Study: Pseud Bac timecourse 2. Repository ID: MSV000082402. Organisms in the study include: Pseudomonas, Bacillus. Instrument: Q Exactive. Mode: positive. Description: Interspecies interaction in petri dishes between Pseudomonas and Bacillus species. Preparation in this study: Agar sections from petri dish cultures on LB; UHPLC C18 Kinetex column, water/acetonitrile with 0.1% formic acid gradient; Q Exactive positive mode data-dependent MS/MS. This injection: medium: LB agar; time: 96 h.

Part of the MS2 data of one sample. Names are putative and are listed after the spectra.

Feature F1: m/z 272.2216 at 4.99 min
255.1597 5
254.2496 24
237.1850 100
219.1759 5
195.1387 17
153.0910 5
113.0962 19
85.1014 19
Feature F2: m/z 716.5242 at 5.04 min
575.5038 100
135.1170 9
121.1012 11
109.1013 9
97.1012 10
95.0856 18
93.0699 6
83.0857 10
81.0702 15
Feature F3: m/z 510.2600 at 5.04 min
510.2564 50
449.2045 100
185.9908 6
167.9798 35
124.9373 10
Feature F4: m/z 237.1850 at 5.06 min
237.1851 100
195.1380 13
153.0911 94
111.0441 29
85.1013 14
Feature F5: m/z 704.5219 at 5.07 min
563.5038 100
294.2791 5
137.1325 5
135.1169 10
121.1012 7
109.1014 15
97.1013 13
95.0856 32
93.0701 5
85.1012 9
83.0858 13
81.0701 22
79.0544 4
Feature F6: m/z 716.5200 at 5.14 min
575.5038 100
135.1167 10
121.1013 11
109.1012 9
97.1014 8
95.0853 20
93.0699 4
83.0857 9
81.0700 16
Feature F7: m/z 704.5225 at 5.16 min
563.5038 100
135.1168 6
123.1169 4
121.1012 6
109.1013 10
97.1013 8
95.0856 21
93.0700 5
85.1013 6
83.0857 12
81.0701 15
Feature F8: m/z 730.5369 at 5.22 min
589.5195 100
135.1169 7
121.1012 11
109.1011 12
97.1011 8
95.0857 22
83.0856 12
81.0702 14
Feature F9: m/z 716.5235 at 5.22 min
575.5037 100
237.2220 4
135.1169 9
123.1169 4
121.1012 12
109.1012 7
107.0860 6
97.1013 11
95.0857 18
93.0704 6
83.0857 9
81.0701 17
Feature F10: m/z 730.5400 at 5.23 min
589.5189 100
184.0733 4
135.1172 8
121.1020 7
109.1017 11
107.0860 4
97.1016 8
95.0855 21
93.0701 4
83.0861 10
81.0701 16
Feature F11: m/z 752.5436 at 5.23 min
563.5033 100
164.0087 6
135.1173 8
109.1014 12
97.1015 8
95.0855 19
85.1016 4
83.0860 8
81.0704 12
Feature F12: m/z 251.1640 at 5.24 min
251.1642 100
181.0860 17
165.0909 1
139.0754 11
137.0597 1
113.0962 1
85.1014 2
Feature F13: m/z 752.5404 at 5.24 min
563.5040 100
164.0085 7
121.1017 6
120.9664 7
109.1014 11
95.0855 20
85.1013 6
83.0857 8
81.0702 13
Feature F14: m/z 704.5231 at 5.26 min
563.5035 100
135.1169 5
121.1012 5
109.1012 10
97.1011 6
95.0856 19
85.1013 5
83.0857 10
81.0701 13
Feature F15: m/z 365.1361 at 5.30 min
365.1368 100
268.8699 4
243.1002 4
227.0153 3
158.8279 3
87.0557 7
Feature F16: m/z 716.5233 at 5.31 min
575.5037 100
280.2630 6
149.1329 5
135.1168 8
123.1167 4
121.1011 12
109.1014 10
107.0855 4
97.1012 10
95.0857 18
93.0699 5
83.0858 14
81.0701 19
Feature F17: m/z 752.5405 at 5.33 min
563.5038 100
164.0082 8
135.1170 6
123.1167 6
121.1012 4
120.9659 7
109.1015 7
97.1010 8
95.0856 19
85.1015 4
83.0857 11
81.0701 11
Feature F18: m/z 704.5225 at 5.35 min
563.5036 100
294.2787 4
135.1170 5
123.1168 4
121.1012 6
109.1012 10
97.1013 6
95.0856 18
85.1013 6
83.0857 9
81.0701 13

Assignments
F1 (272.2216): C15H30NO3+; most likely C15H26O3 as [M+NH4]+. No structure assigned. (p = 0.95).
Peaks: 237.1850: C15H25O2+ (H2O + NH3 lost); 195.1387: C12H19O2+ (C3H11NO lost); 113.0962: C7H13O+ (C8H17NO2 lost); 85.1014: C6H13+ (C9H17NO3 lost)
F2 (716.5242): PE 34:2, C39H74NO8P, [M+H]+; phosphatidylethanolamine by its class-specific fragments. Only the total of carbons and double bonds is known.
Peaks: 575.5038: C37H67O4+ (C2H8NO4P lost); 135.1170: C10H15+; 121.1012: C9H13+; 109.1013: C8H13+; 97.1012: C7H13+; 95.0856: C7H11+; 93.0699: C7H9+; 83.0857: C6H11+; 81.0702: C6H9+
F3 (510.2600): Unassigned.
F4 (237.1850): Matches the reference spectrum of 2-n-hexyl-5-n-propylresorcinol. Formula C15H24O2, ion [M+H]+, structure CCCCCCc1c(O)cc(CCC)cc1O. May be an in-source fragment of F1.
Peaks: 237.1851: C15H25O2+ (precursor); 195.1380: C12H19O2+ (C3H6 lost); 153.0911: C9H13O2+ (*c1c(O)cc(CCC)cc1O); 111.0441: C6H7O2+ (C9H18 lost); 85.1013: C6H13+ (*CCCCCC)
F5 (704.5219): Fragments are those of a phosphatidylethanolamine. Mass fits PE 33:1, C38H74NO8P, as [M+H]+.
Peaks: 563.5038: C36H67O4+ (C2H8NO4P lost); 294.2791: C19H36NO+; 137.1325: C10H17+; 135.1169: C10H15+; 121.1012: C9H13+; 109.1014: C8H13+; 97.1013: C7H13+; 95.0856: C7H11+; 93.0701: C7H9+; 85.1012: C6H13+; 83.0858: C6H11+; 81.0701: C6H9+; 79.0544: C6H7+
F6 (716.5200): Level 3: PE 34:2 | C39H74NO8P | [M+H]+.
Peaks: 575.5038: C37H67O4+ (C2H8NO4P lost); 135.1167: C10H15+; 121.1013: C9H13+; 109.1012: C8H13+; 97.1014: C7H13+; 95.0853: C7H11+; 93.0699: C7H9+; 83.0857: C6H11+; 81.0700: C6H9+
F7 (704.5225): [M+H]+ of PE 33:1, C38H74NO8P (rule-based lipid annotation).
Peaks: 563.5038: C36H67O4+ (C2H8NO4P lost); 135.1168: C10H15+; 123.1169: C9H15+; 121.1012: C9H13+; 109.1013: C8H13+; 97.1013: C7H13+; 95.0856: C7H11+; 93.0700: C7H9+; 85.1013: C6H13+; 83.0857: C6H11+; 81.0701: C6H9+
F8 (730.5369): [M+H]+ of PE 35:2, C40H76NO8P (rule-based lipid annotation).
Peaks: 589.5195: C38H69O4+ (C2H8NO4P lost); 135.1169: C10H15+; 121.1012: C9H13+; 109.1011: C8H13+; 97.1011: C7H13+; 95.0857: C7H11+; 83.0856: C6H11+; 81.0702: C6H9+
F9 (716.5235): PE 34:2, C39H74NO8P, [M+H]+; phosphatidylethanolamine by its class-specific fragments. Only the total of carbons and double bonds is known.
Peaks: 575.5037: C37H67O4+ (C2H8NO4P lost); 237.2220: C16H29O+; 135.1169: C10H15+; 123.1169: C9H15+; 121.1012: C9H13+; 109.1012: C8H13+; 107.0860: C8H11+; 97.1013: C7H13+; 95.0857: C7H11+; 93.0704: C7H9+; 83.0857: C6H11+; 81.0701: C6H9+
F10 (730.5400): Fragments are those of a phosphatidylethanolamine. Mass fits PE 35:2, C40H76NO8P, as [M+H]+.
Peaks: 589.5189: C38H69O4+ (C2H8NO4P lost); 135.1172: C10H15+; 121.1020: C9H13+; 109.1017: C8H13+; 107.0860: C8H11+; 97.1016: C7H13+; 95.0855: C7H11+; 93.0701: C7H9+; 83.0861: C6H11+; 81.0701: C6H9+
F11 (752.5436): [M+NH4]+ of PG 33:1, C39H75O10P (rule-based lipid annotation).
Peaks: 563.5033: C36H67O4+ (C3H12NO6P lost); 135.1173: C10H15+; 109.1014: C8H13+; 97.1015: C7H13+; 95.0855: C7H11+; 85.1016: C6H13+; 83.0860: C6H11+; 81.0704: C6H9+
F12 (251.1640): C15H23O3+; most likely C15H22O3 as [M+H]+. No structure assigned.
Peaks: 251.1642: C15H23O3+ (precursor); 181.0860: C10H13O3+ (C5H10 lost); 165.0909: C10H13O2+ (C5H10O lost); 139.0754: C8H11O2+ (C7H12O lost); 137.0597: C8H9O2+ (C7H14O lost); 113.0962: C7H13O+ (C8H10O2 lost); 85.1014: C6H13+ (C9H10O3 lost)
F13 (752.5404): Level 3: PG 33:1 | C39H75O10P | [M+NH4]+.
Peaks: 563.5040: C36H67O4+ (C3H12NO6P lost); 121.1017: C9H13+; 109.1014: C8H13+; 95.0855: C7H11+; 85.1013: C6H13+; 83.0857: C6H11+; 81.0702: C6H9+
F14 (704.5231): [M+H]+ of PE 33:1, C38H74NO8P (rule-based lipid annotation). Sum composition; the individual chains are not resolved.
Peaks: 563.5035: C36H67O4+ (C2H8NO4P lost); 135.1169: C10H15+; 121.1012: C9H13+; 109.1012: C8H13+; 97.1011: C7H13+; 95.0856: C7H11+; 85.1013: C6H13+; 83.0857: C6H11+; 81.0701: C6H9+
F15 (365.1361): No annotation.
F16 (716.5233): Lipid: PE 34:2 (C39H74NO8P, [M+H]+).
Peaks: 575.5037: C37H67O4+ (C2H8NO4P lost); 280.2630: C18H34NO+; 149.1329: C11H17+; 135.1168: C10H15+; 123.1167: C9H15+; 121.1011: C9H13+; 109.1014: C8H13+; 107.0855: C8H11+; 97.1012: C7H13+; 95.0857: C7H11+; 93.0699: C7H9+; 83.0858: C6H11+; 81.0701: C6H9+
F17 (752.5405): Level 3: PG 33:1 | C39H75O10P | [M+NH4]+. Sum composition; the individual chains are not resolved.
Peaks: 563.5038: C36H67O4+ (C3H12NO6P lost); 135.1170: C10H15+; 123.1167: C9H15+; 121.1012: C9H13+; 109.1015: C8H13+; 97.1010: C7H13+; 95.0856: C7H11+; 85.1015: C6H13+; 83.0857: C6H11+; 81.0701: C6H9+
F18 (704.5225): Lipid: PE 33:1 (C38H74NO8P, [M+H]+).
Peaks: 563.5036: C36H67O4+ (C2H8NO4P lost); 294.2787: C19H36NO+; 135.1170: C10H15+; 123.1168: C9H15+; 121.1012: C9H13+; 109.1012: C8H13+; 97.1013: C7H13+; 95.0856: C7H11+; 85.1013: C6H13+; 83.0857: C6H11+; 81.0701: C6H9+
